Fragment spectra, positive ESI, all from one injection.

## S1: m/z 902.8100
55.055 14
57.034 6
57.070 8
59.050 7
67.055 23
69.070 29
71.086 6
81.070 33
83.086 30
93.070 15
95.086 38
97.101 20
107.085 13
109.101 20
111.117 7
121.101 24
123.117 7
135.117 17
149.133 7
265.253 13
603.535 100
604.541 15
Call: C57H108NO6+; most likely C57H104O6 as [M+NH4]+. No structure assigned. Class: Glycerolipids. (p = 0.97). RT 6.6 min.
Peak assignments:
  m/z 55.055 C4H7+
  m/z 57.034 C3H5O+
  m/z 57.070 C4H9+
  m/z 59.050 C3H7O+
  m/z 67.055 C5H7+
  m/z 69.070 C5H9+
  m/z 71.086 C5H11+
  m/z 81.070 C6H9+
  m/z 83.086 C6H11+
  m/z 93.070 C7H9+
  m/z 95.086 C7H11+
  m/z 97.101 C7H13+
  m/z 107.085 C8H11+
  m/z 109.101 C8H13+
  m/z 111.117 C8H15+
  m/z 123.117 C9H15+
  m/z 135.117 C10H15+
  m/z 149.133 C11H17+
  m/z 265.253 C18H33O+
  m/z 603.535 C39H71O4+

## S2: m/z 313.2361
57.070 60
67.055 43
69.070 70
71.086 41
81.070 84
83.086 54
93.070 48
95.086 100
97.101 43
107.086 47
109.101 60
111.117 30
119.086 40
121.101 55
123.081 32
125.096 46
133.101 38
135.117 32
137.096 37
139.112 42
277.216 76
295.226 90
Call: Level 3: related to FA 18:2, with +O2 (+31.9898 Da). So [M+H]+ of C18H32O4. Most simply two more oxygens, position undetermined. The scaffold is a hypothesis. RT 4.9 min.
Peak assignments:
  m/z 57.070 C4H9+
  m/z 67.055 C5H7+
  m/z 69.070 C5H9+
  m/z 71.086 C5H11+
  m/z 81.070 C6H9+
  m/z 83.086 C6H11+
  m/z 93.070 C7H9+
  m/z 95.086 C7H11+
  m/z 97.101 C7H13+
  m/z 107.086 C8H11+
  m/z 109.101 C8H13+
  m/z 111.117 C8H15+
  m/z 119.086 C9H11+
  m/z 135.117 C10H15+
  m/z 137.096 C9H13O+
  m/z 139.112 C9H15O+
  m/z 277.216 C18H29O2+ (2 H2O lost)
  m/z 295.226 C18H31O3+ (H2O lost)

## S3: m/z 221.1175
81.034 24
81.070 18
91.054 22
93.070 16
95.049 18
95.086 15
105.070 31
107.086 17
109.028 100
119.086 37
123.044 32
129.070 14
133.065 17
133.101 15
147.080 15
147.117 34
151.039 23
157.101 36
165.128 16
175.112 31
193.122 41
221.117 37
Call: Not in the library, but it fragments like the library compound (C=C(C(=O)O)C1CCC2(C)CCCC(=C)C2C1O) offset by -30.0470 = -C2H6. Formula C13H16O3, [M+H]+. The link is tentative. RT 3.9 min.
Peak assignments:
  m/z 81.034 C5H5O+
  m/z 81.070 C6H9+
  m/z 91.054 C7H7+
  m/z 93.070 C7H9+
  m/z 95.049 C6H7O+
  m/z 95.086 C7H11+
  m/z 105.070 C8H9+
  m/z 107.086 C8H11+
  m/z 109.028 C6H5O2+
  m/z 119.086 C9H11+
  m/z 123.044 C7H7O2+ (C6H10O lost)
  m/z 129.070 C10H9+ (C3H8O3 lost)
  m/z 133.065 C9H9O+ (C4H8O2 lost)
  m/z 147.117 C11H15+ (C2H2O3 lost)
  m/z 157.101 C12H13+ (CH2O2 + H2O lost)
  m/z 221.117 C13H17O3+ precursor

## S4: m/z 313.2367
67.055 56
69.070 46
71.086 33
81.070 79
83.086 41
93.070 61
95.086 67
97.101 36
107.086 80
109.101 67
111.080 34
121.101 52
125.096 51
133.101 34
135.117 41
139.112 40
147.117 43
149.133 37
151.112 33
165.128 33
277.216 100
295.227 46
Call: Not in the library, but it fragments like FA 18:3;O offset by +18.0106 = +H2O. Ion formula C18H33O4+. Most simply water added: a hydrated form, or a less dehydrated ion of the same compound, position undetermined. The formula is firmer than the structure. RT 3.8 min.
Peak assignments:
  m/z 67.055 C5H7+
  m/z 69.070 C5H9+
  m/z 71.086 C5H11+
  m/z 81.070 C6H9+
  m/z 83.086 C6H11+
  m/z 93.070 C7H9+
  m/z 95.086 C7H11+
  m/z 97.101 C7H13+
  m/z 107.086 C8H11+
  m/z 109.101 C8H13+
  m/z 111.080 C7H11O+
  m/z 135.117 C10H15+
  m/z 139.112 C9H15O+
  m/z 147.117 C11H15+
  m/z 149.133 C11H17+
  m/z 151.112 C10H15O+
  m/z 165.128 C11H17O+
  m/z 277.216 C18H29O2+ (2 H2O lost)
  m/z 295.227 C18H31O3+ (H2O lost)

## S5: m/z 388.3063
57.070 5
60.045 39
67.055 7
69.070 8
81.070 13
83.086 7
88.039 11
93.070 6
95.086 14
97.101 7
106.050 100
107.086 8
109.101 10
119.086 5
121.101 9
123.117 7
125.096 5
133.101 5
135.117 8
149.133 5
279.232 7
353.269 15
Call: Best ion formula, uncertain: C21H42NO5+. (p = 0.65). RT 5.3 min.
Peak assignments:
  m/z 57.070 C4H9+
  m/z 60.045 C2H6NO+
  m/z 67.055 C5H7+
  m/z 69.070 C5H9+
  m/z 81.070 C6H9+
  m/z 83.086 C6H11+
  m/z 88.039 C3H6NO2+
  m/z 93.070 C7H9+
  m/z 95.086 C7H11+
  m/z 97.101 C7H13+
  m/z 106.050 C3H8NO3+
  m/z 107.086 C8H11+
  m/z 109.101 C8H13+
  m/z 119.086 C9H11+
  m/z 123.117 C9H15+
  m/z 135.117 C10H15+
  m/z 149.133 C11H17+
  m/z 279.232 C18H31O2+
  m/z 353.269 C21H37O4+ (H2O + NH3 lost)

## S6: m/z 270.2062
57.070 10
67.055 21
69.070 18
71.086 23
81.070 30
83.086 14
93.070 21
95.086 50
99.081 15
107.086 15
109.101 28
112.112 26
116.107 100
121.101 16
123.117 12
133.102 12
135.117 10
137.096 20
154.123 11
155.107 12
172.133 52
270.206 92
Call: C15H28NO3+; most likely C15H27NO3 as [M+H]+. No structure assigned. (p = 0.94). RT 4.7 min.
Peak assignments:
  m/z 57.070 C4H9+
  m/z 67.055 C5H7+
  m/z 69.070 C5H9+
  m/z 71.086 C5H11+
  m/z 81.070 C6H9+
  m/z 83.086 C6H11+
  m/z 93.070 C7H9+
  m/z 95.086 C7H11+
  m/z 99.081 C6H11O+
  m/z 107.086 C8H11+
  m/z 109.101 C8H13+
  m/z 112.112 C7H14N+
  m/z 116.107 C6H14NO+
  m/z 123.117 C9H15+
  m/z 135.117 C10H15+
  m/z 137.096 C9H13O+
  m/z 154.123 C9H16NO+
  m/z 155.107 C9H15O2+
  m/z 172.133 C9H18NO2+ (C6H10O lost)
  m/z 270.206 C15H28NO3+ precursor

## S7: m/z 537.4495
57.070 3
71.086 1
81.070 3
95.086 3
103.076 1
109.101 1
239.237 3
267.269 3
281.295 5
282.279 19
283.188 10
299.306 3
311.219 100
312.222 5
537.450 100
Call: Unknown. RT 6.7 min.

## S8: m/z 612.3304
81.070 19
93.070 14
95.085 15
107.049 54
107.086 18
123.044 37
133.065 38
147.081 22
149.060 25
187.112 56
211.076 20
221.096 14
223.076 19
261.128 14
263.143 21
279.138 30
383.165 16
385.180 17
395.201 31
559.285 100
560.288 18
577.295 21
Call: C38H46NO6+; most likely C38H42O6 as [M+NH4]+. No structure assigned. (p = 0.96). RT 5.1 min.
Peak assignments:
  m/z 81.070 C6H9+
  m/z 93.070 C7H9+
  m/z 95.085 C7H11+
  m/z 107.049 C7H7O+
  m/z 107.086 C8H11+
  m/z 123.044 C7H7O2+
  m/z 133.065 C9H9O+
  m/z 147.081 C10H11O+
  m/z 149.060 C9H9O2+
  m/z 187.112 C13H15O+
  m/z 211.076 C14H11O2+
  m/z 221.096 C16H13O+
  m/z 223.076 C15H11O2+
  m/z 261.128 C19H17O+
  m/z 263.143 C19H19O+
  m/z 279.138 C19H19O2+
  m/z 383.165 C26H23O3+
  m/z 385.180 C26H25O3+
  m/z 395.201 C28H27O2+
  m/z 559.285 C38H39O4+ (2 H2O + NH3 lost)
  m/z 577.295 C38H41O5+ (H2O + NH3 lost)

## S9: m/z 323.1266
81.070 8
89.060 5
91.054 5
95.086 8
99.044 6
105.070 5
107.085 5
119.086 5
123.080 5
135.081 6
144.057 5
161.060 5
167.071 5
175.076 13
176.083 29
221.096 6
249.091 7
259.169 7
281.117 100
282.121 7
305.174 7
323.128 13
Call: Ion formula C20H19O4+; adduct and structure open. (p = 0.99). RT 3.7 min.
Peak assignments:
  m/z 81.070 C6H9+
  m/z 91.054 C7H7+
  m/z 95.086 C7H11+
  m/z 99.044 C5H7O2+
  m/z 105.070 C8H9+
  m/z 107.085 C8H11+
  m/z 119.086 C9H11+
  m/z 135.081 C9H11O+
  m/z 161.060 C10H9O2+
  m/z 167.071 C9H11O3+
  m/z 175.076 C11H11O2+
  m/z 176.083 C11H12O2+•
  m/z 221.096 C16H13O+
  m/z 249.091 C17H13O2+ (C3H6O2 lost)
  m/z 281.117 C18H17O3+ (C2H2O lost)
  m/z 323.128 C20H19O4+ precursor

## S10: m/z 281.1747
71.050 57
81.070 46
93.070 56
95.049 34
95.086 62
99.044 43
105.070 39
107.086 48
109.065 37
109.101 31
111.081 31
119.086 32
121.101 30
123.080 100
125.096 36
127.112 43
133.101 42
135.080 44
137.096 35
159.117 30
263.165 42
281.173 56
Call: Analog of Jasmonic acid (CCC=CCC1C(=O)CCC1CC(=O)O); mass difference +70.0419, +C4H6O. So [M+H]+ of C16H24O4. Treat the relationship as a lead only. RT 3.7 min.
Peak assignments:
  m/z 71.050 C4H7O+
  m/z 81.070 C6H9+
  m/z 93.070 C7H9+
  m/z 95.049 C6H7O+
  m/z 95.086 C7H11+
  m/z 99.044 C5H7O2+
  m/z 105.070 C8H9+
  m/z 107.086 C8H11+
  m/z 109.065 C7H9O+
  m/z 109.101 C8H13+
  m/z 111.081 C7H11O+
  m/z 119.086 C9H11+
  m/z 127.112 C8H15O+
  m/z 135.080 C9H11O+
  m/z 137.096 C9H13O+
  m/z 281.173 C16H25O4+ precursor

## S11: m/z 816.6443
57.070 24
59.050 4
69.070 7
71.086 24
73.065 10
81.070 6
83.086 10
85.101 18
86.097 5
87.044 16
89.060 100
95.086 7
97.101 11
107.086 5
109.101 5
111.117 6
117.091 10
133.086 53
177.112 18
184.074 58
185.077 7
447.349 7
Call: Fragments are those of a phosphatidylcholine. Mass fits PC 38:1, C46H90NO8P, as [M+H]+. RT 6.2 min.
Peak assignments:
  m/z 57.070 C4H9+
  m/z 59.050 C3H7O+
  m/z 69.070 C5H9+
  m/z 71.086 C5H11+
  m/z 73.065 C4H9O+
  m/z 81.070 C6H9+
  m/z 83.086 C6H11+
  m/z 85.101 C6H13+
  m/z 86.097 C5H12N+
  m/z 87.044 C4H7O2+
  m/z 95.086 C7H11+
  m/z 97.101 C7H13+
  m/z 107.086 C8H11+
  m/z 109.101 C8H13+
  m/z 111.117 C8H15+
  m/z 117.091 C6H13O2+
  m/z 184.074 C5H15NO4P+
  m/z 447.349 C28H47O4+

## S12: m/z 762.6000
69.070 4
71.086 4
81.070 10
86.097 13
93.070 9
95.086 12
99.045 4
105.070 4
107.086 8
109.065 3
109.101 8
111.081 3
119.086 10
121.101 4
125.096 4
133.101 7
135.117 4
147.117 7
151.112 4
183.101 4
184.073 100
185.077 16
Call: Fragments are those of a phosphatidylcholine. Mass fits PC 34:0, C42H84NO8P, as [M+H]+. RT 7.0 min.
Peak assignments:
  m/z 81.070 C6H9+
  m/z 86.097 C5H12N+
  m/z 93.070 C7H9+
  m/z 95.086 C7H11+
  m/z 99.045 C5H7O2+
  m/z 107.086 C8H11+
  m/z 109.101 C8H13+
  m/z 119.086 C9H11+
  m/z 135.117 C10H15+
  m/z 147.117 C11H15+
  m/z 183.101 C10H15O3+
  m/z 184.073 C5H15NO4P+

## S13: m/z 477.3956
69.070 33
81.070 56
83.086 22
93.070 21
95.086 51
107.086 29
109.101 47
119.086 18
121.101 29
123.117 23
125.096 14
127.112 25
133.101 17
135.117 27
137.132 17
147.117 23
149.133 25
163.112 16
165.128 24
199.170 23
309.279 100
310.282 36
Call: C30H53O4+; most likely C30H52O4 as [M+H]+. No structure assigned. (p = 0.85). RT 5.9 min.
Peak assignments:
  m/z 69.070 C5H9+
  m/z 81.070 C6H9+
  m/z 83.086 C6H11+
  m/z 93.070 C7H9+
  m/z 95.086 C7H11+
  m/z 107.086 C8H11+
  m/z 109.101 C8H13+
  m/z 119.086 C9H11+
  m/z 123.117 C9H15+
  m/z 127.112 C8H15O+
  m/z 135.117 C10H15+
  m/z 137.132 C10H17+
  m/z 147.117 C11H15+
  m/z 149.133 C11H17+
  m/z 163.112 C11H15O+
  m/z 165.128 C11H17O+
  m/z 199.170 C12H23O2+
  m/z 309.279 C20H37O2+
Chance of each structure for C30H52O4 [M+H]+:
  Protopanaxatriol, CC(C)=CCCC(C)(O)C1CCC2(C)C1C(O)CC1C3(C)CCC(O)C(C)(C)C3C(O)CC12C: 17%
  CC(C)=CCCC(C)=CCCC(C)=CCCC(O)C1(C)CCC(C2(C)CCC(C(C)(C)O)O2)O1: 14%
  Panaxatriol, CC1(C)CCCC(C)(C2CCC3(C)C2C(O)CC2C4(C)CCC(O)C(C)(C)C4C(O)CC23C)O1: 10%
  other: 59%

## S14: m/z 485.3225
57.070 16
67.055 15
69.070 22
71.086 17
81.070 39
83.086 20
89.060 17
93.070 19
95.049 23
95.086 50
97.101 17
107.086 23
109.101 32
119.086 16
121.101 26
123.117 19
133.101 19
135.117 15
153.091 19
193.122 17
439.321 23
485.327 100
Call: Ion formula C30H45O5+; adduct and structure open. Class: Prenol lipids. (p = 1.00). RT 5.5 min.
Peak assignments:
  m/z 57.070 C4H9+
  m/z 67.055 C5H7+
  m/z 69.070 C5H9+
  m/z 71.086 C5H11+
  m/z 81.070 C6H9+
  m/z 83.086 C6H11+
  m/z 93.070 C7H9+
  m/z 95.049 C6H7O+
  m/z 95.086 C7H11+
  m/z 97.101 C7H13+
  m/z 107.086 C8H11+
  m/z 109.101 C8H13+
  m/z 119.086 C9H11+
  m/z 123.117 C9H15+
  m/z 135.117 C10H15+
  m/z 153.091 C9H13O2+
  m/z 193.122 C12H17O2+
  m/z 439.321 C29H43O3+ (CH2O2 lost)
  m/z 485.327 C30H45O5+ precursor

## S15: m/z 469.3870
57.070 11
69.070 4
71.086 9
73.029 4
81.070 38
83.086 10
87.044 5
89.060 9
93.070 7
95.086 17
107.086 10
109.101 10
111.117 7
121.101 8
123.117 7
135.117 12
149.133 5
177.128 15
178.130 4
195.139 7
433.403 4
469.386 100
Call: Best ion formula, uncertain: C28H53O5+. This ion alone may not settle the call. (p = 0.69). RT 6.3 min.
Peak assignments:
  m/z 57.070 C4H9+
  m/z 69.070 C5H9+
  m/z 71.086 C5H11+
  m/z 73.029 C3H5O2+
  m/z 81.070 C6H9+
  m/z 83.086 C6H11+
  m/z 87.044 C4H7O2+
  m/z 93.070 C7H9+
  m/z 95.086 C7H11+
  m/z 107.086 C8H11+
  m/z 109.101 C8H13+
  m/z 111.117 C8H15+
  m/z 123.117 C9H15+
  m/z 135.117 C10H15+
  m/z 149.133 C11H17+
  m/z 177.128 C12H17O+
  m/z 195.139 C12H19O2+
  m/z 469.386 C28H53O5+ precursor

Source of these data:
Sample origin: Homo sapiens
MS platform: Q Exactive
Sample metadata: method: C18 positive ESI, Q Exactive; material: arm skin; extract: ethanol-water (9:1); clinical group: healthy
Study: Amerindians UrbanizationGradient
